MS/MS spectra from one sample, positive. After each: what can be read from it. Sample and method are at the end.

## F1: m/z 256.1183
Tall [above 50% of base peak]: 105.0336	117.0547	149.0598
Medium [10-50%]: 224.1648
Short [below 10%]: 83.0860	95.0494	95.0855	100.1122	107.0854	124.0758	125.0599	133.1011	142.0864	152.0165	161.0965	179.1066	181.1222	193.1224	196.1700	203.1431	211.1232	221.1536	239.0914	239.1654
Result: C12H18NO5+; most likely C12H14O5 as [M+NH4]+. No structure assigned. Class: Benzene and substituted derivatives. Estimated probability 0.95. Retention time: 461 s.

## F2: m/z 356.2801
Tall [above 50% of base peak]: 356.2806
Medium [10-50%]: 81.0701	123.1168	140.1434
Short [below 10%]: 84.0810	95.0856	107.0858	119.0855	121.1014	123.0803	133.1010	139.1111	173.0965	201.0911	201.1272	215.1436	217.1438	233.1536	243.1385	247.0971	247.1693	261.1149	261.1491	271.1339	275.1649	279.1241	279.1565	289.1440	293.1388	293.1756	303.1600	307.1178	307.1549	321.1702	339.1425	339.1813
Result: C20H38NO4+; most likely C20H37NO4 as [M+H]+. No structure assigned. Class: Fatty Acyls. Estimated probability 0.96. Retention time: 461 s.

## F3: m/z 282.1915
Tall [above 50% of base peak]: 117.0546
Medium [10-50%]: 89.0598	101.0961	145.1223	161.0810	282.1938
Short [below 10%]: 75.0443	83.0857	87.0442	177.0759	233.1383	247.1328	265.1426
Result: C12H28NO6+; most likely C12H24O6 as [M+NH4]+. No structure assigned. Class: Carboxylic acids and derivatives. Estimated probability 0.99. Retention time: 461 s.

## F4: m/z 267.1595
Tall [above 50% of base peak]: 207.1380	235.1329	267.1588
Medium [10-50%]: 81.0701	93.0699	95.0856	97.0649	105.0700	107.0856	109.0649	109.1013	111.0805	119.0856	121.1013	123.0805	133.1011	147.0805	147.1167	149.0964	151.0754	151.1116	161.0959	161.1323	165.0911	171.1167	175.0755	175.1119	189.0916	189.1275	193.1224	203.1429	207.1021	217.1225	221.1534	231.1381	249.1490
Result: Composition C15H23O4+; not identified further. Estimated probability 1.00. Retention time: 461 s.

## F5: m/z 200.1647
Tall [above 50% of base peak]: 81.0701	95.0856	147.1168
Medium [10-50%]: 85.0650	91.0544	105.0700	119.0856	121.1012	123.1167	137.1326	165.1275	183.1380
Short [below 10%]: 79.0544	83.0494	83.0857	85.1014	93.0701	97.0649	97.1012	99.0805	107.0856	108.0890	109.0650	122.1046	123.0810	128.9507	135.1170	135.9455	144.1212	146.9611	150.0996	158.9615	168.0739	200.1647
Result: Composition C11H22NO2+; not identified further. Estimated probability 0.96. Retention time: 462 s.

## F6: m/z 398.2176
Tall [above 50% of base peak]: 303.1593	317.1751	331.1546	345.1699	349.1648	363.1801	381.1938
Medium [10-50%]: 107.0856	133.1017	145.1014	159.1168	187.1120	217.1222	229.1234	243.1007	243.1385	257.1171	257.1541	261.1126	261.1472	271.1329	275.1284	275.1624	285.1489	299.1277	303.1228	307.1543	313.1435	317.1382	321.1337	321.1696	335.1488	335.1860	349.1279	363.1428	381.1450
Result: C20H32NO7+; most likely C20H28O7 as [M+NH4]+. No structure assigned. Estimated probability 0.97. Retention time: 462 s.

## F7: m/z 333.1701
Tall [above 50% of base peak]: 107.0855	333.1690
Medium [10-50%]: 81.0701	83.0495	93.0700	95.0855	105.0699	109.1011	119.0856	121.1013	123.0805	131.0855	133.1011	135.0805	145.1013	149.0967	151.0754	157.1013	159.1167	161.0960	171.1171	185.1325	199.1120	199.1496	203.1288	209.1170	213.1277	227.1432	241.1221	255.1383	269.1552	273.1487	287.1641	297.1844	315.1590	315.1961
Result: Composition C19H25O5+; not identified further. Estimated probability 1.00. Retention time: 463 s.

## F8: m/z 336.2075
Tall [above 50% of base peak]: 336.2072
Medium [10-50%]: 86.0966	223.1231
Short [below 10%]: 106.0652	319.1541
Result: Composition C21H26N3O+; not identified further. Estimated probability 0.98. Retention time: 464 s.

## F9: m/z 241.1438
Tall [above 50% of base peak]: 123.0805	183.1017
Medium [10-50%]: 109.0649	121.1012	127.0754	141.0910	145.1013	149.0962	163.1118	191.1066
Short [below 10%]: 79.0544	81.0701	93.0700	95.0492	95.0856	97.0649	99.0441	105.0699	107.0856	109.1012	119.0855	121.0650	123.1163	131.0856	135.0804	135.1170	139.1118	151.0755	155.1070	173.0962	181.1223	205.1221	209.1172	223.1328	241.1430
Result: Composition C13H21O4+; not identified further. Estimated probability 1.00. Retention time: 466 s.

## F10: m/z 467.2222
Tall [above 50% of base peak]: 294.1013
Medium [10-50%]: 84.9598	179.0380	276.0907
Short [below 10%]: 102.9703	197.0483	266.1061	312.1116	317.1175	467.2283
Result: No annotation. Retention time: 469 s.

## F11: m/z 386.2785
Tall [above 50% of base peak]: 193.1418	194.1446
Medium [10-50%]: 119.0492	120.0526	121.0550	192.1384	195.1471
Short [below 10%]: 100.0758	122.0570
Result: No confident match or formula. Retention time: 471 s.

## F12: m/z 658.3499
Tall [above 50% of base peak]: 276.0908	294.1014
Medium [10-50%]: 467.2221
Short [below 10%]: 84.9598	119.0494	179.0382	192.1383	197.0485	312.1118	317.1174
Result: No confident match or formula. Retention time: 471 s.

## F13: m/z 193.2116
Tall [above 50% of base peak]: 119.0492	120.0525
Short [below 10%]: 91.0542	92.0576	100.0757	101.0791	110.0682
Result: No confident match or formula. Retention time: 472 s.

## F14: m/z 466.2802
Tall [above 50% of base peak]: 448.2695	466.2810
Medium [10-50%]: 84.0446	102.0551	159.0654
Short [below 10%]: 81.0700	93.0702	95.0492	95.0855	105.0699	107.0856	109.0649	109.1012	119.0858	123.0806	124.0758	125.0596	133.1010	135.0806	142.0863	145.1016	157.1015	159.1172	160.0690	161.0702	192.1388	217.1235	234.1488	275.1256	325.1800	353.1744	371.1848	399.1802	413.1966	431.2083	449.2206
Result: Composition C25H40NO7+; not identified further. Estimated probability 1.00. Retention time: 474 s.

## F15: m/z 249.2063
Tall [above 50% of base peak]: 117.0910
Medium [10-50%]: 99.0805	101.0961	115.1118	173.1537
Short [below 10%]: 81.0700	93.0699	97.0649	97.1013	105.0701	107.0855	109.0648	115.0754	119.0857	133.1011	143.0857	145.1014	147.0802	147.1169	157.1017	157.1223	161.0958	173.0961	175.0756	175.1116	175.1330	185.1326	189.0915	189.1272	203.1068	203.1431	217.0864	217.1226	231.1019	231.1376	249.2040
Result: C13H29O4+; most likely C13H28O4 as [M+H]+. No structure assigned. Class: Organooxygen compounds. Estimated probability 0.98. Retention time: 476 s.

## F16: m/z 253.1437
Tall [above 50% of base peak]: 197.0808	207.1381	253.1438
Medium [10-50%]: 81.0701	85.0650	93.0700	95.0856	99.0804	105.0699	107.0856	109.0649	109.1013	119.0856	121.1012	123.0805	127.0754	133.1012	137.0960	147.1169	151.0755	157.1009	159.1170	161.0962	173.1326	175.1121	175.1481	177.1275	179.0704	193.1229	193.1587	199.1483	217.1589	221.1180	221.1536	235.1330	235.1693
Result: C14H21O4+; most likely C14H20O4 as [M+H]+. No structure assigned. Estimated probability 0.87. Retention time: 477 s.

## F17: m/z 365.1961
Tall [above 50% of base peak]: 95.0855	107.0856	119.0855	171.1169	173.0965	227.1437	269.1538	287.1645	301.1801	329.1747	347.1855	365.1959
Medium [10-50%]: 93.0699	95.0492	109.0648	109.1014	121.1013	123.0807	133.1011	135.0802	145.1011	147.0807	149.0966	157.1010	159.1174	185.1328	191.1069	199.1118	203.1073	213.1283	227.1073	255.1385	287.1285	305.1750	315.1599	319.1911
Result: Composition C20H29O6+; not identified further. Estimated probability 1.00. Retention time: 478 s.

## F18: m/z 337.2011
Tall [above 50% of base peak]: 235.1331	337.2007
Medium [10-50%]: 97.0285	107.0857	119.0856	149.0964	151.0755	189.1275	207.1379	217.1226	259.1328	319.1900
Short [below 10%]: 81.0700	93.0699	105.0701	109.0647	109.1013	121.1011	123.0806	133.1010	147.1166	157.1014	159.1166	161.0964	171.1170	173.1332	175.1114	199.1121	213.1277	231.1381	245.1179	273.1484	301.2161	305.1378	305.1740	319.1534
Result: Composition C19H29O5+; not identified further. Estimated probability 0.99. Retention time: 478 s.

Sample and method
Source given for the study: environmental samples
Acquired on: Q Exactive
Preparation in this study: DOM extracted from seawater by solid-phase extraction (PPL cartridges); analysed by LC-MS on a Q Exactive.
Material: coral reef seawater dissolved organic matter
Method: Q Exactive LC-MS
Extract: solid-phase extraction (PPL)
Setting: coral reef
Data set: DOM - Curacao Coral Reef
